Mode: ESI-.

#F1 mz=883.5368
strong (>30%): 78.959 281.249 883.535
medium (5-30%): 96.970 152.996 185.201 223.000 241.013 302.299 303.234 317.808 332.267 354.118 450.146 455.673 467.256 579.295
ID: Level 3: PI 18:1_20:4 | C47H81O13P | [M-H]-. Retention 994 s. Collision energy 40.
Assigned peaks: 883.535 = C47H80O13P- precursor | 579.295 = C27H48O11P- | 303.234 = C20H31O2- | 281.249 = C18H33O2- | 241.013 = C6H10O8P- | 152.996 = C3H6O5P- | 96.970 = H2O4P- | 78.959 = O3P-

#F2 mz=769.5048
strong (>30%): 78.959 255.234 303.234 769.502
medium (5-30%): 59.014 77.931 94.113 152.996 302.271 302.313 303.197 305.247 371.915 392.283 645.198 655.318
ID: phosphatidylglycerol (or its isomer BMP); PG 16:0_20:4; C42H75O10P; [M-H]-. Double-bond positions are not determined. Retention 996 s. Collision energy 40.
Assigned peaks: 769.502 = C42H74O10P- precursor | 303.234 = C20H31O2- | 303.197 = C19H27O3- | 255.234 = C16H31O2- | 152.996 = C3H6O5P- | 78.959 = O3P- | 59.014 = C2H3O2-

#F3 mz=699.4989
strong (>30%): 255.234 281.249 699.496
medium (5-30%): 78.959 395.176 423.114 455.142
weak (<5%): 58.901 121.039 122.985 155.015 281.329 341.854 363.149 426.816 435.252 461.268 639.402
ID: Likely formula C39H73O8P ([M-H]-, ion C39H72O8P-). Likely class: Glycerophospholipids. Retention 976 s. Collision energy 40.
Assigned peaks: 699.496 = C39H72O8P- precursor | 281.249 = C18H33O2- | 255.234 = C16H31O2- | 122.985 = C2H4O4P- | 78.959 = O3P-

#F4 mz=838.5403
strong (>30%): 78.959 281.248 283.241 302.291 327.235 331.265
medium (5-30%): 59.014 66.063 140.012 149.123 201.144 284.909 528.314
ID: phosphatidylethanolamine; PE 22:4_22:6; C49H78NO8P; [M-H]-. Retention 978 s. Collision energy 40.
Assigned peaks: 528.314 = C34H42NO4- | 331.265 = C22H35O2- | 327.235 = C22H31O2- | 140.012 = C2H7NO4P- | 78.959 = O3P- | 59.014 = C2H3O2-

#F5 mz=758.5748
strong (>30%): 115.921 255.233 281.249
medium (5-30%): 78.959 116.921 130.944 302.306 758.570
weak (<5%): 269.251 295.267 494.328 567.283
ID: Likely formula C42H82NO8P ([M-H]-, ion C42H81NO8P-). Likely class: Glycerophospholipids. Retention 966 s. Collision energy 40.
Assigned peaks: 758.570 = C42H81NO8P- precursor | 494.328 = C24H49NO7P- | 302.306 = C18H40NO2- | 281.249 = C18H33O2- | 255.233 = C16H31O2- | 78.959 = O3P-

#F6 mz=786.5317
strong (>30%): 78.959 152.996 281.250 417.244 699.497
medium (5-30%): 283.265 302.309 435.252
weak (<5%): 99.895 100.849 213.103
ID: Fragments are those of a phosphatidylserine. Mass fits PS 18:1_18:1, C42H78NO10P, as [M-H]-. Retention 978 s. Collision energy 40.
Assigned peaks: 699.497 = C39H72O8P- loss of C3H5NO2 | 435.252 = C21H40O7P- | 283.265 = C18H35O2- | 281.250 = C18H33O2- | 152.996 = C3H6O5P- | 78.959 = O3P-

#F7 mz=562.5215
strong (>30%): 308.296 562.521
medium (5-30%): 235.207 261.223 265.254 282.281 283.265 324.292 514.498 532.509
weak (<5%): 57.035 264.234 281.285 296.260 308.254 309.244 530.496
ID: Composition C36H68NO3-; not identified further. Retention 982 s. Collision energy 40.
Assigned peaks: 562.521 = C36H68NO3- precursor | 530.496 = C35H64NO2- loss of CH4O | 324.292 = C20H38NO2- | 309.244 = C19H33O3- | 308.296 = C20H38NO- | 283.265 = C18H35O2- | 282.281 = C18H36NO- | 281.285 = C19H37O- | 265.254 = C18H33O- | 264.234 = C17H30NO- | 261.223 = C18H29O- | 235.207 = C16H27O- | 57.035 = C3H5O-

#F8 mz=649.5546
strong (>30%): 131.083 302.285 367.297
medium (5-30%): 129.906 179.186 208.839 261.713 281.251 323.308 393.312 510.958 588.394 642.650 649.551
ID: Likely formula C39H74N2O5 ([M-H]-, ion C39H73N2O5-). Likely class: Carboxylic acids and derivatives. Retention 987 s. Collision energy 40.
Assigned peaks: 649.551 = C39H73N2O5- precursor | 393.312 = C23H41N2O3- | 367.297 = C21H39N2O3- | 323.308 = C20H39N2O- | 131.083 = C5H11N2O2-
Structure candidates for C39H74N2O5 [M-H]-, most likely first: 0.30 CCCCCCCCC=CCCCCCCCC(=O)OC(CCCCCCCC)CCCCCCC(=O)NC(CCCN)C(=O)O | 0.06 CCCCCCCCC=CCCCCCCCC(=O)OC(CCCCCCCCCCCCC)CC(=O)NC(CCCN)C(=O)O (in silico) | 0.64 none of these

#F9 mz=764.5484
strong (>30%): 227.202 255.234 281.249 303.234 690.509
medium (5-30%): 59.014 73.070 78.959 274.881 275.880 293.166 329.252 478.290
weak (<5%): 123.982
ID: Lipid PC 30:0 (C38H76NO8P, [M+CH3COO]-); chains and positions are not fixed. Retention 993 s. Collision energy 40.
Assigned peaks: 690.509 = C37H73NO8P- loss of C3H6O2 | 303.234 = C20H31O2- | 281.249 = C18H33O2- | 255.234 = C16H31O2- | 227.202 = C14H27O2- | 78.959 = O3P- | 59.014 = C2H3O2-

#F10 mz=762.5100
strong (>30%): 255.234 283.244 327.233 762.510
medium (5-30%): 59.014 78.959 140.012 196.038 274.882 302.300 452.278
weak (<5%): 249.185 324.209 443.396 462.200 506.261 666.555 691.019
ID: PE 16:0_22:6, C43H74NO8P, [M-H]-; phosphatidylethanolamine by its class-specific fragments. Retention 975 s. Collision energy 40.
Assigned peaks: 762.510 = C43H73NO8P- precursor | 452.278 = C21H43NO7P- | 327.233 = C22H31O2- | 283.244 = C21H31- | 255.234 = C16H31O2- | 196.038 = C5H11NO5P- | 140.012 = C2H7NO4P- | 78.959 = O3P- | 59.014 = C2H3O2-

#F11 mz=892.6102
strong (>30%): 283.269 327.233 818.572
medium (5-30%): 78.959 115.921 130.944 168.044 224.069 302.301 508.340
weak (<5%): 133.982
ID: C48H84NO8P, seen as [M+CH3COO]-: PC 40:6. Belongs to phosphatidylcholine. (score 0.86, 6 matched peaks). Retention 962 s. Collision energy 40.
Assigned peaks: 327.233 = C22H31O2- | 224.069 = C7H15NO5P- | 168.044 = C4H11NO4P-

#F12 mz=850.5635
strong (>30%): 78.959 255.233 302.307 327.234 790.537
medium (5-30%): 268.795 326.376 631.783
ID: Head-group and chain ions give phosphatidylcholine: PC 16:0_22:6, C46H80NO8P, [M+HCOO]-. Retention 988 s. Collision energy 40.
Assigned peaks: 327.234 = C22H31O2- | 302.307 = C18H40NO2- | 255.233 = C16H31O2- | 78.959 = O3P-

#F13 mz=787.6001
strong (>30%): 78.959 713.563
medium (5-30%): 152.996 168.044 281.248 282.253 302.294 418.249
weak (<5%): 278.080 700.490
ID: Lipid SM 36:2;O2 (C41H81N2O6P, [M+CH3COO]-); chains and positions are not fixed. Retention 995 s. Collision energy 40.
Assigned peaks: 713.563 = C40H78N2O6P- loss of C3H6O2 | 278.080 = C10H17NO6P- | 168.044 = C4H11NO4P- | 152.996 = C3H6O5P- | 78.959 = O3P-

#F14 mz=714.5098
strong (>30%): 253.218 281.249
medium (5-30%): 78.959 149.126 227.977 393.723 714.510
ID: Likely formula C39H74NO8P ([M-H]-, ion C39H73NO8P-). Likely class: Glycerophospholipids. Retention 990 s. Collision energy 40.
Assigned peaks: 714.510 = C39H73NO8P- precursor | 281.249 = C18H33O2- | 253.218 = C16H29O2- | 78.959 = O3P-

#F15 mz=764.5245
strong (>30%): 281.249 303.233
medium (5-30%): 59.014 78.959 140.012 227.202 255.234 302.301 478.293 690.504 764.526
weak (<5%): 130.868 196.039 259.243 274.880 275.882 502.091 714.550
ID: Level 3: PE 18:1_20:4 | C43H76NO8P | [M-H]-. Double-bond positions are not determined. Retention 998 s. Collision energy 40.
Assigned peaks: 764.526 = C43H75NO8P- precursor | 303.233 = C20H31O2- | 281.249 = C18H33O2- | 259.243 = C19H31- | 255.234 = C16H31O2- | 227.202 = C14H27O2- | 140.012 = C2H7NO4P- | 78.959 = O3P- | 59.014 = C2H3O2-

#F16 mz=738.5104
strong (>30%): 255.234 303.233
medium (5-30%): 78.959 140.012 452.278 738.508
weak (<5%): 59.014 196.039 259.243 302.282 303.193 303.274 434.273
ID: Level 3: PE 16:0_20:4 | C41H74NO8P | [M-H]-. Retention 982 s. Collision energy 40.
Assigned peaks: 738.508 = C41H73NO8P- precursor | 303.233 = C20H31O2- | 255.234 = C16H31O2- | 140.012 = C2H7NO4P- | 78.959 = O3P-

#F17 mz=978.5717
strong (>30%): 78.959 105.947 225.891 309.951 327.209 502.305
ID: Composition C50H84F3NO12P-; not identified further. This ion alone may not settle the call. Retention 990 s. Collision energy 40.
Assigned peaks: 309.951 = C9H2F3O7P-• | 78.959 = O3P-

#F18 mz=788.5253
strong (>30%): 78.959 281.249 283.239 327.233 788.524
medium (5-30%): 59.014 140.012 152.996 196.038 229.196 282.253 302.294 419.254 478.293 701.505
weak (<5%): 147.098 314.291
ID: Head-group and chain ions give phosphatidylethanolamine: PE 18:1_22:6, C45H76NO8P, [M-H]-. Retention 982 s. Collision energy 40.
Assigned peaks: 788.524 = C45H75NO8P- precursor | 701.505 = C45H67NO5-• | 327.233 = C22H31O2- | 281.249 = C18H33O2- | 229.196 = C17H25- | 196.038 = C5H11NO5P- | 152.996 = C3H6O5P- | 140.012 = C2H7NO4P- | 78.959 = O3P- | 59.014 = C2H3O2-

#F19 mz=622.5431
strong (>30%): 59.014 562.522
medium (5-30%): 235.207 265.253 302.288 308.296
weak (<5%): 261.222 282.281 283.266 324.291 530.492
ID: Composition C38H72NO5-; not identified further. Likely class: Fatty Acyls. Retention 981 s. Collision energy 40.
Assigned peaks: 562.522 = C36H68NO3- loss of C2H4O2 | 308.296 = C20H38NO- | 282.281 = C18H36NO- | 235.207 = C16H27O- | 59.014 = C2H3O2-

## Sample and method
Instrument: Thermo Q Exactive HF hybrid Orbitrap
This injection: run type: pooled QC; chromatography: Reversed phase; Thermo Hypersil GOLD aQ (100 x 2.1mm,1.9um); material: Brain cortex
Project: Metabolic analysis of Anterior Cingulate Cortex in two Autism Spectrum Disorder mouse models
